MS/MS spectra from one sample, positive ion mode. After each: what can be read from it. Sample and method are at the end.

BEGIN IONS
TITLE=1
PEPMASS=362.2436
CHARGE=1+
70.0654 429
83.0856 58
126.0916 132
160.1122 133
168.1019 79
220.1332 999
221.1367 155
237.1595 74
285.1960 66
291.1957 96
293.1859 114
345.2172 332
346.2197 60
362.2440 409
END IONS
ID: Best formula C20H31N3O3 as [M+H]+; not identified further. RT = 184 s.
Annotated peaks: 70.0654 = C4H8N+; 83.0856 = C6H11+; 126.0916 = C7H12NO+; 160.1122 = C11H14N+; 168.1019 = C9H14NO2+ loss of C11H18N2O; 220.1332 = C13H18NO2+ loss of C7H14N2O; 237.1595 = C13H21N2O2+ loss of C7H11NO; 285.1960 = C18H25N2O+ loss of C2H7NO2; 291.1957 = C18H27O3+ loss of C2H5N3; 293.1859 = C16H25N2O3+ loss of C4H7N; 345.2172 = C20H29N2O3+ loss of NH3; 362.2440 = C20H32N3O3+ precursor

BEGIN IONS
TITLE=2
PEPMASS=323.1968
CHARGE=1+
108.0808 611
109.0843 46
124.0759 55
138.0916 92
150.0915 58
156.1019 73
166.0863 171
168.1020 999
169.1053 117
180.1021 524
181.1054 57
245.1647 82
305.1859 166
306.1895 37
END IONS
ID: Tentative composition C17H27N2O4+. RT = 186 s.
Annotated peaks: 108.0808 = C7H10N+; 124.0759 = C7H10NO+ loss of C10H17NO3; 138.0916 = C8H12NO+ loss of C9H15NO3; 150.0915 = C9H12NO+ loss of C8H15NO3; 156.1019 = C8H14NO2+ loss of C9H13NO2; 166.0863 = C9H12NO2+ loss of C8H15NO2; 168.1020 = C9H14NO2+ loss of C8H13NO2; 180.1021 = C10H14NO2+ loss of C7H13NO2; 245.1647 = C15H21N2O+ loss of C2H6O3; 305.1859 = C17H25N2O3+ loss of H2O

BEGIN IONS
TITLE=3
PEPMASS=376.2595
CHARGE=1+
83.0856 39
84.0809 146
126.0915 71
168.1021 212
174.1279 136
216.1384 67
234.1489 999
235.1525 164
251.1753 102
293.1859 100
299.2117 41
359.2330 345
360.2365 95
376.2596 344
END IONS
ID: Likely formula C21H33N3O3 ([M+H]+, ion C21H34N3O3+). RT = 186 s.
Annotated peaks: 84.0809 = C5H10N+; 126.0915 = C7H12NO+; 168.1021 = C9H14NO2+; 174.1279 = C12H16N+; 216.1384 = C14H18NO+ loss of C7H16N2O2; 234.1489 = C14H20NO2+ loss of C7H14N2O; 251.1753 = C14H23N2O2+ loss of C7H11NO; 293.1859 = C16H25N2O3+ loss of C5H9N; 299.2117 = C19H27N2O+ loss of C2H7NO2; 359.2330 = C21H31N2O3+ loss of NH3; 376.2596 = C21H34N3O3+ precursor

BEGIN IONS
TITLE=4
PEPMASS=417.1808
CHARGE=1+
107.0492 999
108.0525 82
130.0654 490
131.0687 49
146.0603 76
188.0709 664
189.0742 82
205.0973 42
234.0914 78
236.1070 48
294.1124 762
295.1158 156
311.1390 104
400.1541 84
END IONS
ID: Likely formula C25H24N2O4 ([M+H]+, ion C25H25N2O4+). RT = 193 s.
Annotated peaks: 107.0492 = C7H7O+; 130.0654 = C9H8N+; 146.0603 = C9H8NO+; 188.0709 = C11H10NO2+; 205.0973 = C11H13N2O2+; 234.0914 = C16H12NO+ loss of C9H13NO3; 236.1070 = C16H14NO+ loss of C9H11NO3; 294.1124 = C18H16NO3+ loss of C7H9NO; 311.1390 = C18H19N2O3+ loss of C7H6O; 400.1541 = C25H22NO4+ loss of NH3

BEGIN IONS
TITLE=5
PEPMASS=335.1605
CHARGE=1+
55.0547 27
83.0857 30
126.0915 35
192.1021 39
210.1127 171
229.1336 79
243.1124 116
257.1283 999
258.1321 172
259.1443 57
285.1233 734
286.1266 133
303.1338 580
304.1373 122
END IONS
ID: Likely formula C17H22N2O5 ([M+H]+, ion C17H23N2O5+). RT = 195 s.
Annotated peaks: 210.1127 = C11H16NO3+ loss of C6H7NO2; 229.1336 = C14H17N2O+ loss of C3H6O4; 243.1124 = C14H15N2O2+ loss of C3H8O3; 257.1283 = C15H17N2O2+ loss of C2H6O3; 259.1443 = C15H19N2O2+ loss of C2H4O3; 285.1233 = C16H17N2O3+ loss of CH6O2; 303.1338 = C16H19N2O4+ loss of CH4O

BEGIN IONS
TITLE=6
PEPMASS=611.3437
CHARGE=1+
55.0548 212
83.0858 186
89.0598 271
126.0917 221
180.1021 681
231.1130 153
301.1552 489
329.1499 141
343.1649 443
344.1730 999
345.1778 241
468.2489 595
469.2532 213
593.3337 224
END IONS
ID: Likely formula C33H46N4O7 ([M+H]+, ion C33H47N4O7+). Likely class: Tetrapyrroles and derivatives. RT = 198 s.
Annotated peaks: 55.0548 = C4H7+; 83.0858 = C6H11+; 126.0917 = C7H12NO+; 180.1021 = C10H14NO2+; 231.1130 = C13H15N2O2+; 301.1552 = C17H21N2O3+; 329.1499 = C18H21N2O4+; 343.1649 = C19H23N2O4+; 344.1730 = C19H24N2O4+•; 468.2489 = C26H34N3O5+ loss of C7H13NO2; 593.3337 = C33H45N4O6+ loss of H2O

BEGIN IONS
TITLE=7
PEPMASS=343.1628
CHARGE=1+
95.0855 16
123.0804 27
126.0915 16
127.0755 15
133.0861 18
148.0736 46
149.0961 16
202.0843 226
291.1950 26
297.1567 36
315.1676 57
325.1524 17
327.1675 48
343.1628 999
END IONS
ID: Composition C17H24N2NaO4+; not identified further. RT = 199 s.
Annotated peaks: 95.0855 = C7H11+; 123.0804 = C8H11O+; 126.0915 = C7H12NO+; 127.0755 = C7H11O2+; 148.0736 = C7H11NNaO+ loss of C10H13NO3; 149.0961 = C10H13O+ loss of C7H11N2NaO3; 202.0843 = C10H13NNaO2+ loss of C7H11NO2; 297.1567 = C16H22N2NaO2+ loss of CH2O2; 315.1676 = C16H24N2NaO3+ loss of CO; 325.1524 = C17H22N2NaO3+ loss of H2O; 343.1628 = C17H24N2NaO4+ precursor

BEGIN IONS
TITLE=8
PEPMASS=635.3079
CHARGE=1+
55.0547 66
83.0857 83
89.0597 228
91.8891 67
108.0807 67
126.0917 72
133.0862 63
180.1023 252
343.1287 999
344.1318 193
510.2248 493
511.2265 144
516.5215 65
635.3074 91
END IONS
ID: Likely formula C34H42N4O8 ([M+H]+, ion C34H43N4O8+). Likely class: Tetrapyrroles and derivatives. RT = 200 s.
Annotated peaks: 55.0547 = C4H7+; 83.0857 = C6H11+; 108.0807 = C7H10N+; 126.0917 = C7H12NO+; 180.1023 = C10H14NO2+; 343.1287 = C18H19N2O5+; 510.2248 = C27H32N3O7+ loss of C7H11NO; 635.3074 = C34H43N4O8+ precursor

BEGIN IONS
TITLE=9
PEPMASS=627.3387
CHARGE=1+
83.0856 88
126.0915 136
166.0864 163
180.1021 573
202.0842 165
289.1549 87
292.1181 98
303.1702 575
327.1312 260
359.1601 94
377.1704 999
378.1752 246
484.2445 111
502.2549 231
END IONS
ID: Likely formula C33H46N4O8 ([M+H]+, ion C33H47N4O8+). RT = 214 s.
Annotated peaks: 83.0856 = C6H11+; 126.0915 = C7H12NO+; 166.0864 = C9H12NO2+; 180.1021 = C10H14NO2+; 289.1549 = C16H21N2O3+; 292.1181 = C15H18NO5+; 303.1702 = C17H23N2O3+; 327.1312 = C13H19N4O6+; 359.1601 = C19H23N2O5+; 377.1704 = C19H25N2O6+; 484.2445 = C26H34N3O6+ loss of C7H13NO2; 502.2549 = C26H36N3O7+ loss of C7H11NO

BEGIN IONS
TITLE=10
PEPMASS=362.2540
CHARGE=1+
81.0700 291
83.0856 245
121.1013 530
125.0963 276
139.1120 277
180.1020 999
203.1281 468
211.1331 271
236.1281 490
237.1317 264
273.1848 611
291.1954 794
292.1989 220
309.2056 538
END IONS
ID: Composition C18H36NO6+; not identified further. RT = 218 s.
Annotated peaks: 81.0700 = C6H9+; 83.0856 = C6H11+; 121.1013 = C9H13+; 125.0963 = C8H13O+; 139.1120 = C9H15O+; 180.1020 = C10H14NO2+ loss of C8H22O4; 203.1281 = C10H19O4+ loss of C8H17NO2; 273.1848 = C18H25O2+ loss of H11NO4; 291.1954 = C18H27O3+ loss of H9NO3; 309.2056 = C18H29O4+ loss of 2 H2O + NH3

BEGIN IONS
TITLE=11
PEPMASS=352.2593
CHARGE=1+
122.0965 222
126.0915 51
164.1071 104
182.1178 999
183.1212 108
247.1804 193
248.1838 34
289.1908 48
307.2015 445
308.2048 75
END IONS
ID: Tentative composition C19H34N3O3+. RT = 219 s.
Annotated peaks: 122.0965 = C8H12N+; 126.0915 = C7H12NO+; 164.1071 = C10H14NO+ loss of C9H20N2O2; 182.1178 = C10H16NO2+ loss of C9H18N2O; 247.1804 = C15H23N2O+ loss of C4H11NO2; 289.1908 = C17H25N2O2+ loss of C2H9NO; 307.2015 = C17H27N2O3+ loss of C2H7N

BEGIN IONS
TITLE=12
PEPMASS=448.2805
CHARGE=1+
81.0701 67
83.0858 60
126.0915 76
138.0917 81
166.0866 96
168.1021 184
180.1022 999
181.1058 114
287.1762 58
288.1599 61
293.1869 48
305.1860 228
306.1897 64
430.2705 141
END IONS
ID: Tentative composition C24H38N3O5+. RT = 224 s.
Annotated peaks: 81.0701 = C6H9+; 83.0858 = C6H11+; 126.0915 = C7H12NO+; 138.0917 = C8H12NO+; 166.0866 = C9H12NO2+; 168.1021 = C9H14NO2+; 180.1022 = C10H14NO2+; 287.1762 = C17H23N2O2+ loss of C7H15NO3; 288.1599 = C17H22NO3+ loss of C7H16N2O2; 293.1869 = C16H25N2O3+ loss of C8H13NO2; 305.1860 = C17H25N2O3+ loss of C7H13NO2; 430.2705 = C24H36N3O4+ loss of H2O

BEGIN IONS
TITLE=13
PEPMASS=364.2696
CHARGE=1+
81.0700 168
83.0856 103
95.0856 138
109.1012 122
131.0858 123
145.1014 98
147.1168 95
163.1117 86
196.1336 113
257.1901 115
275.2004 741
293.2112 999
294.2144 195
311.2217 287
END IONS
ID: Likely formula C18H34O6 ([M+NH4]+, ion C18H38NO6+). Likely class: Fatty Acyls. RT = 227 s.
Chance of each structure for C18H34O6 [M+NH4]+: Phloionic acid, O=C(O)CCCCCCCC(O)C(O)CCCCCCCC(=O)O, p=46%; not listed, p=54%
Annotated peaks: 81.0700 = C6H9+; 83.0856 = C6H11+; 95.0856 = C7H11+; 109.1012 = C8H13+; 131.0858 = C10H11+; 145.1014 = C11H13+; 147.1168 = C11H15+; 163.1117 = C11H15O+; 196.1336 = C11H18NO2+ loss of C7H20O4; 275.2004 = C18H27O2+ loss of H11NO4; 293.2112 = C18H29O3+ loss of H9NO3; 311.2217 = C18H31O4+ loss of 2 H2O + NH3

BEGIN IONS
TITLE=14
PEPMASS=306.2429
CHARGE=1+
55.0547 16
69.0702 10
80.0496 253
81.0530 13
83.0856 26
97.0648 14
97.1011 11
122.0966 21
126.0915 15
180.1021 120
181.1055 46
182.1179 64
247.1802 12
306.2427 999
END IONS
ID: Composition C19H32NO2+; not identified further. RT = 227 s.
Chance of each structure for C19H32NO2 [M]+: 14-pyridin-1-ium-1-yltetradecanoic acid, O=C(O)CCCCCCCCCCCCC[n+]1ccccc1, p=11%; not listed, p=89%
Annotated peaks: 55.0547 = C4H7+; 80.0496 = C5H6N+; 83.0856 = C6H11+; 97.0648 = C6H9O+; 97.1011 = C7H13+; 122.0966 = C8H12N+ loss of C11H20O2; 126.0915 = C7H12NO+ loss of C12H20O; 180.1021 = C10H14NO2+ loss of C9H18; 182.1179 = C10H16NO2+ loss of C9H16; 306.2427 = C19H32NO2+ precursor

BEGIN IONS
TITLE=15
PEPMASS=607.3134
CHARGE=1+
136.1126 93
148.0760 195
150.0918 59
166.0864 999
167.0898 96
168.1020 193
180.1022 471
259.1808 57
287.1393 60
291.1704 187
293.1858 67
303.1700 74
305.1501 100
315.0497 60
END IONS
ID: Composition C33H43N4O7+; not identified further. Likely class: Tetrapyrroles and derivatives. RT = 233 s.
Annotated peaks: 136.1126 = C9H14N+; 148.0760 = C9H10NO+; 150.0918 = C9H12NO+; 166.0864 = C9H12NO2+; 168.1020 = C9H14NO2+; 180.1022 = C10H14NO2+; 259.1808 = C16H23N2O+; 287.1393 = C16H19N2O3+; 291.1704 = C16H23N2O3+; 293.1858 = C16H25N2O3+; 303.1700 = C17H23N2O3+; 305.1501 = C16H21N2O4+; 315.0497 = C16H11O7+

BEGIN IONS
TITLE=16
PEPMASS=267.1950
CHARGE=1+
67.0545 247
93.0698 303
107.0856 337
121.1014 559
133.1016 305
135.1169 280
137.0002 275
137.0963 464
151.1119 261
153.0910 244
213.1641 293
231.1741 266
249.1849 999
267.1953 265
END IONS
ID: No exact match. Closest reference: FA 18:2;O3 ([M+H-2H2O]+ 293.2111), shifted by -26.0157 (-C2H2). That gives C16H27O3+. The formula is firmer than the structure. RT = 234 s.
Annotated peaks: 67.0545 = C5H7+; 93.0698 = C7H9+ loss of C9H18O3; 107.0856 = C8H11+ loss of C8H16O3; 121.1014 = C9H13+ loss of C7H14O3; 133.1016 = C10H13+ loss of C6H14O3; 135.1169 = C10H15+ loss of C6H12O3; 137.0963 = C9H13O+ loss of C7H14O2; 151.1119 = C10H15O+ loss of C6H12O2; 213.1641 = C16H21+ loss of 3 H2O; 231.1741 = C16H23O+ loss of 2 H2O; 249.1849 = C16H25O2+ loss of H2O; 267.1953 = C16H27O3+ precursor

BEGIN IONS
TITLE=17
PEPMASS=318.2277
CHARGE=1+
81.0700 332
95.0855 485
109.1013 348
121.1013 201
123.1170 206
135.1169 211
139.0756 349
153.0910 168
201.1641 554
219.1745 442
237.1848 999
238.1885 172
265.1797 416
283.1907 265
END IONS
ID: Likely formula C16H28O5 ([M+NH4]+, ion C16H32NO5+). RT = 242 s.
Annotated peaks: 81.0700 = C6H9+; 95.0855 = C7H11+; 109.1013 = C8H13+; 121.1013 = C9H13+ loss of C7H19NO5; 123.1170 = C9H15+ loss of C7H17NO5; 135.1169 = C10H15+ loss of C6H17NO5; 139.0756 = C8H11O2+ loss of C8H21NO3; 153.0910 = C9H13O2+ loss of C7H19NO3; 201.1641 = C15H21+ loss of CH11NO5; 219.1745 = C15H23O+ loss of CH9NO4; 237.1848 = C15H25O2+ loss of CH7NO3; 265.1797 = C16H25O3+ loss of 2 H2O + NH3; 283.1907 = C16H27O4+ loss of H2O + NH3

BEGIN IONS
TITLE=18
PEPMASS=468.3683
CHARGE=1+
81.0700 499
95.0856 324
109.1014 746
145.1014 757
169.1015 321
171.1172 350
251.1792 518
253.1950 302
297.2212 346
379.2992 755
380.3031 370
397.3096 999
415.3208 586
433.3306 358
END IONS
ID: Likely formula C27H46O5 ([M+NH4]+, ion C27H50NO5+). RT = 245 s.
Annotated peaks: 81.0700 = C6H9+; 95.0856 = C7H11+; 109.1014 = C8H13+; 145.1014 = C11H13+; 169.1015 = C13H13+; 171.1172 = C13H15+; 251.1792 = C19H23+; 253.1950 = C19H25+; 379.2992 = C27H39O+ loss of H11NO4; 397.3096 = C27H41O2+ loss of H9NO3; 415.3208 = C27H43O3+ loss of 2 H2O + NH3; 433.3306 = C27H45O4+ loss of H2O + NH3

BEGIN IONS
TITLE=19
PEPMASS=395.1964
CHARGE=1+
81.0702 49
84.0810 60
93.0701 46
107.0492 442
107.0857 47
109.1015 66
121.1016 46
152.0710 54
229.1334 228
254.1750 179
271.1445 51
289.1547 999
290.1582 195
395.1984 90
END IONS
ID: Likely formula C23H26N2O4 ([M+H]+, ion C23H27N2O4+). RT = 247 s.
Annotated peaks: 81.0702 = C6H9+; 84.0810 = C5H10N+; 93.0701 = C7H9+; 107.0492 = C7H7O+; 107.0857 = C8H11+; 109.1015 = C8H13+; 121.1016 = C9H13+; 152.0710 = C8H10NO2+; 229.1334 = C14H17N2O+ loss of C9H10O3; 271.1445 = C16H19N2O2+ loss of C7H8O2; 289.1547 = C16H21N2O3+ loss of C7H6O; 395.1984 = C23H27N2O4+ precursor

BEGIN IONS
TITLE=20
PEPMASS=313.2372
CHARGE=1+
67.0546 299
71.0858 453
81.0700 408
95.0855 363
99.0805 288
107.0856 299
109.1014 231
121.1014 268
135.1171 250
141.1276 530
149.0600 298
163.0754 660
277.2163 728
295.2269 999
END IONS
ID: Likely formula C18H32O4 ([M+H]+, ion C18H33O4+). RT = 253 s.
Annotated peaks: 67.0546 = C5H7+; 71.0858 = C5H11+; 81.0700 = C6H9+; 95.0855 = C7H11+; 99.0805 = C6H11O+; 107.0856 = C8H11+; 109.1014 = C8H13+; 121.1014 = C9H13+ loss of C9H20O4; 135.1171 = C10H15+ loss of C8H18O4; 141.1276 = C9H17O+ loss of C9H16O3; 149.0600 = C9H9O2+ loss of C9H24O2; 163.0754 = C10H11O2+ loss of C8H22O2; 277.2163 = C18H29O2+ loss of 2 H2O; 295.2269 = C18H31O3+ loss of H2O

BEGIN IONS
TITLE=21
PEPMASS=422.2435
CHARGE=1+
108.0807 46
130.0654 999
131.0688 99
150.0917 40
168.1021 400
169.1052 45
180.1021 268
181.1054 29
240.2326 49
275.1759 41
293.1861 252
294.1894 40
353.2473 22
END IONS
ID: Likely formula C25H31N3O3 ([M+H]+, ion C25H32N3O3+). RT = 255 s.
Annotated peaks: 108.0807 = C7H10N+; 130.0654 = C9H8N+; 168.1021 = C9H14NO2+; 180.1021 = C10H14NO2+; 275.1759 = C16H23N2O2+ loss of C9H9NO; 293.1861 = C16H25N2O3+ loss of C9H7N

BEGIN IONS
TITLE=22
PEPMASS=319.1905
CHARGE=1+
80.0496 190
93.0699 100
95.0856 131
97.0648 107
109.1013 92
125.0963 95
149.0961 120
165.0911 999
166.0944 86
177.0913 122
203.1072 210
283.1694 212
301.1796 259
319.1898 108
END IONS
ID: Composition C19H27O4+; not identified further. RT = 259 s.
Annotated peaks: 93.0699 = C7H9+; 95.0856 = C7H11+; 97.0648 = C6H9O+; 109.1013 = C8H13+; 125.0963 = C8H13O+ loss of C11H14O3; 149.0961 = C10H13O+ loss of C9H14O3; 165.0911 = C10H13O2+ loss of C9H14O2; 177.0913 = C11H13O2+ loss of C8H14O2; 203.1072 = C13H15O2+ loss of C6H12O2; 283.1694 = C19H23O2+ loss of 2 H2O; 301.1796 = C19H25O3+ loss of H2O; 319.1898 = C19H27O4+ precursor

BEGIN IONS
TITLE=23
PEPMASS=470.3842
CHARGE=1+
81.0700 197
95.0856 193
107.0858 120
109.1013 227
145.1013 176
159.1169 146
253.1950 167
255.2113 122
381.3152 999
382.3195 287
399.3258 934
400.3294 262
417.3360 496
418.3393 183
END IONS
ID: Likely formula C27H48O5 ([M+NH4]+, ion C27H52NO5+). Likely class: Steroids and steroid derivatives. RT = 262 s.
Chance of each structure for C27H48O5 [M+NH4]+: 5beta-Bufol, CC(CCCC(C)(O)CO)C1CCC2C3C(O)CC4CC(O)CCC4(C)C3CC(O)C12C, p=14%; 5b-Cholestane-3a,7a,12a,24,25-pentol, CC(CCC(O)C(C)(C)O)C1CCC2C3C(O)CC4CC(O)CCC4(C)C3CC(O)C12C, p=8%; 5b-Cholestane-3a,7a,12a,23R,25-pentol, CC(CC(O)CC(C)(C)O)C1CCC2C3C(O)CC4CC(O)CCC4(C)C3CC(O)C12C, p=5%; 5beta-cholestane-3alpha,7alpha,12alpha,24,26-pentol, CC(CO)C(O)CCC(C)C1CCC2C3C(O)CC4CC(O)CCC4(C)C3CC(O)C12C, p=4%; not listed, p=69%
Annotated peaks: 81.0700 = C6H9+; 95.0856 = C7H11+; 107.0858 = C8H11+; 109.1013 = C8H13+; 145.1013 = C11H13+; 159.1169 = C12H15+; 253.1950 = C19H25+; 255.2113 = C19H27+; 381.3152 = C27H41O+ loss of H11NO4; 399.3258 = C27H43O2+ loss of H9NO3; 417.3360 = C27H45O3+ loss of 2 H2O + NH3

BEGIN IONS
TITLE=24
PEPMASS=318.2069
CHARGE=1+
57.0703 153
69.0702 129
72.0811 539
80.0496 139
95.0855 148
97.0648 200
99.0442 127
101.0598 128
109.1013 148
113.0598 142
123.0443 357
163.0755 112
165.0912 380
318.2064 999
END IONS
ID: Composition C19H28NO3+; not identified further. RT = 263 s.
Annotated peaks: 57.0703 = C4H9+; 69.0702 = C5H9+; 95.0855 = C7H11+; 97.0648 = C6H9O+; 99.0442 = C5H7O2+; 101.0598 = C5H9O2+; 109.1013 = C8H13+; 113.0598 = C6H9O2+; 123.0443 = C7H7O2+ loss of C12H21NO; 163.0755 = C10H11O2+ loss of C9H17NO; 165.0912 = C10H13O2+ loss of C9H15NO; 318.2064 = C19H28NO3+ precursor

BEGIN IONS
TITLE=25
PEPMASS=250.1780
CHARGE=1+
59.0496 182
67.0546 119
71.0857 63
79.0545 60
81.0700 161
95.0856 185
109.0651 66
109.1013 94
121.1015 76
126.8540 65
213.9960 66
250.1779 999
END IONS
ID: Composition C13H25NNaO2+; not identified further. This ion alone may not settle the call. RT = 263 s.
Annotated peaks: 59.0496 = C3H7O+ loss of C10H18NNaO; 67.0546 = C5H7+ loss of C8H18NNaO2; 71.0857 = C5H11+ loss of C8H14NNaO2; 79.0545 = C6H7+ loss of C7H18NNaO2; 81.0700 = C6H9+ loss of C7H16NNaO2; 95.0856 = C7H11+ loss of C6H14NNaO2; 109.0651 = C7H9O+ loss of C6H16NNaO; 109.1013 = C8H13+ loss of C5H12NNaO2; 121.1015 = C9H13+ loss of C4H12NNaO2; 250.1779 = C13H25NNaO2+ precursor

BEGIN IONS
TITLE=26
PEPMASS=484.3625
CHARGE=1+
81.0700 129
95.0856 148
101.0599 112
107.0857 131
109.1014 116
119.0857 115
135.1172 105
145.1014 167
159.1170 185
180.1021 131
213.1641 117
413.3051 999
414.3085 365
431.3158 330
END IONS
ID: Likely formula C27H46O6 ([M+NH4]+, ion C27H50NO6+). Likely class: Steroids and steroid derivatives. RT = 270 s.
Chance of each structure for C27H46O6 [M+NH4]+: CC(CCC(O)C(C)C(=O)O)C1CCC2C3C(O)CC4CC(O)CCC4(C)C3CC(O)C12C, p=13%; CC(CCCC(C)(O)C(=O)O)C1CCC2C3C(O)CC4CC(O)CCC4(C)C3CC(O)C12C, p=11%; CC(CCC(O)C(C)C(=O)O)C1C(O)CC2C3C(O)CC4CC(O)CCC4(C)C3CCC21C, p=3%; not listed, p=73%
Annotated peaks: 81.0700 = C6H9+; 95.0856 = C7H11+; 101.0599 = C5H9O2+; 107.0857 = C8H11+; 109.1014 = C8H13+; 119.0857 = C9H11+; 135.1172 = C10H15+; 145.1014 = C11H13+; 159.1170 = C12H15+; 180.1021 = C10H14NO2+; 213.1641 = C16H21+; 413.3051 = C27H41O3+ loss of H9NO3; 431.3158 = C27H43O4+ loss of 2 H2O + NH3

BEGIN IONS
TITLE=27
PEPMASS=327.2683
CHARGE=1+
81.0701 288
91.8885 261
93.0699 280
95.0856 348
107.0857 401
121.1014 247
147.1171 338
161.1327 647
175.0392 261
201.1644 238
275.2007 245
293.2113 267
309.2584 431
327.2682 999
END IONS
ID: Composition C23H35O+; not identified further. Likely class: Steroids and steroid derivatives. RT = 271 s.
Annotated peaks: 81.0701 = C6H9+; 93.0699 = C7H9+; 95.0856 = C7H11+; 107.0857 = C8H11+; 121.1014 = C9H13+; 147.1171 = C11H15+ loss of C12H20O; 161.1327 = C12H17+ loss of C11H18O; 201.1644 = C15H21+ loss of C8H14O; 309.2584 = C23H33+ loss of H2O; 327.2682 = C23H35O+ precursor

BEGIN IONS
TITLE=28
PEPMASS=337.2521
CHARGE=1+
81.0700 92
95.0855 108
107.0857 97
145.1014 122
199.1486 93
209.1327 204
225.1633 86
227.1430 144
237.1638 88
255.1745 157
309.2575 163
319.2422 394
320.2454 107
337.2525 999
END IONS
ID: Composition C24H33O+; not identified further. RT = 279 s.
Annotated peaks: 81.0700 = C6H9+; 95.0855 = C7H11+; 107.0857 = C8H11+; 145.1014 = C11H13+ loss of C13H20O; 199.1486 = C15H19+ loss of C9H14O; 209.1327 = C16H17+ loss of C8H16O; 225.1633 = C17H21+ loss of C7H12O; 227.1430 = C16H19O+ loss of C8H14; 237.1638 = C18H21+ loss of C6H12O; 255.1745 = C18H23O+ loss of C6H10; 309.2575 = C23H33+ loss of CO; 319.2422 = C24H31+ loss of H2O; 337.2525 = C24H33O+ precursor

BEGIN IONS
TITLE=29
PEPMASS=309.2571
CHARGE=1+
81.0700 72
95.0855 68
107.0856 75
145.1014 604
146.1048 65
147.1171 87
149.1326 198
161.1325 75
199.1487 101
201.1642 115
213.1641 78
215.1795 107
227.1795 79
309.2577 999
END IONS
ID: Composition C23H33+; not identified further. Possibly formed in the source. RT = 280 s.
Annotated peaks: 81.0700 = C6H9+; 95.0855 = C7H11+; 107.0856 = C8H11+; 145.1014 = C11H13+ loss of C12H20; 147.1171 = C11H15+ loss of C12H18; 149.1326 = C11H17+ loss of C12H16; 161.1325 = C12H17+ loss of C11H16; 199.1487 = C15H19+ loss of C8H14; 201.1642 = C15H21+ loss of C8H12; 213.1641 = C16H21+ loss of C7H12; 215.1795 = C16H23+ loss of C7H10; 227.1795 = C17H23+ loss of C6H10; 309.2577 = C23H33+ precursor

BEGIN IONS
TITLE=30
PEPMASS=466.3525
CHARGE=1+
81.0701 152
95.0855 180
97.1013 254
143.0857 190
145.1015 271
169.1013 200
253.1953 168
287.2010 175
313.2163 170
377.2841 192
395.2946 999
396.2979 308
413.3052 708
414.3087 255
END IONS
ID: Likely formula C27H44O5 ([M+NH4]+, ion C27H48NO5+). Likely class: Steroids and steroid derivatives. RT = 284 s.
Chance of each structure for C27H44O5 [M+NH4]+: 3alpha,12alpha-Dihydroxy-7-oxo-5beta-cholestan-26-oic acid, CC(CCCC(C)C1CCC2C3C(=O)CC4CC(O)CCC4(C)C3CC(O)C12C)C(=O)O, p=15%; CC1(C)CCC(C(C)(O)C2CCC3(O)C4=CCC5CC(O)C(O)CC5(C)C4CCC23C)O1, p=4%; not listed, p=81%
Annotated peaks: 81.0701 = C6H9+; 95.0855 = C7H11+; 97.1013 = C7H13+; 143.0857 = C11H11+; 145.1015 = C11H13+; 169.1013 = C13H13+; 253.1953 = C19H25+; 377.2841 = C27H37O+ loss of H11NO4; 395.2946 = C27H39O2+ loss of H9NO3; 413.3052 = C27H41O3+ loss of 2 H2O + NH3

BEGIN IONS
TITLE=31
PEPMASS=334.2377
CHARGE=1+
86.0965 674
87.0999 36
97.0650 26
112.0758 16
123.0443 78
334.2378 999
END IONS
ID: Likely formula C20H31NO3 ([M+H]+, ion C20H32NO3+). RT = 284 s.
Chance of each structure for C20H31NO3 [M+H]+: O=C(CCCCCCCCc1ccc(O)c(O)c1)N1CCCCC1 (in silico), p=22%; not listed, p=78%
Annotated peaks: 86.0965 = C5H12N+; 123.0443 = C7H7O2+; 334.2378 = C20H32NO3+ precursor

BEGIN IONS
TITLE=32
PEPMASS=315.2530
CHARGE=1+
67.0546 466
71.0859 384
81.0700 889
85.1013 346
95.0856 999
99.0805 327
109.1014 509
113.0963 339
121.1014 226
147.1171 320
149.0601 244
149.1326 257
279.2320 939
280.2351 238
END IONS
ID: Likely formula C18H34O4 ([M+H]+, ion C18H35O4+). RT = 286 s.
Chance of each structure for C18H34O4 [M+H]+: 18-hydroxy-(9,10)-epoxy-octadecanoate, O=C(O)CCCCCCCC1OC1CCCCCCCCO, p=10%; not listed, p=90%
Annotated peaks: 67.0546 = C5H7+; 71.0859 = C5H11+; 81.0700 = C6H9+; 85.1013 = C6H13+; 95.0856 = C7H11+; 99.0805 = C6H11O+; 109.1014 = C8H13+; 113.0963 = C7H13O+; 121.1014 = C9H13+ loss of C9H22O4; 147.1171 = C11H15+ loss of C7H20O4; 149.1326 = C11H17+ loss of C7H18O4; 279.2320 = C18H31O2+ loss of 2 H2O

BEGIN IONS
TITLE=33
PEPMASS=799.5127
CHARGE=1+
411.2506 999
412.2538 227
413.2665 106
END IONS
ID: Composition C48H72NaO8+; not identified further. Likely class: Steroids and steroid derivatives. RT = 287 s.
Annotated peaks: 411.2506 = C24H36NaO4+; 413.2665 = C24H38NaO4+

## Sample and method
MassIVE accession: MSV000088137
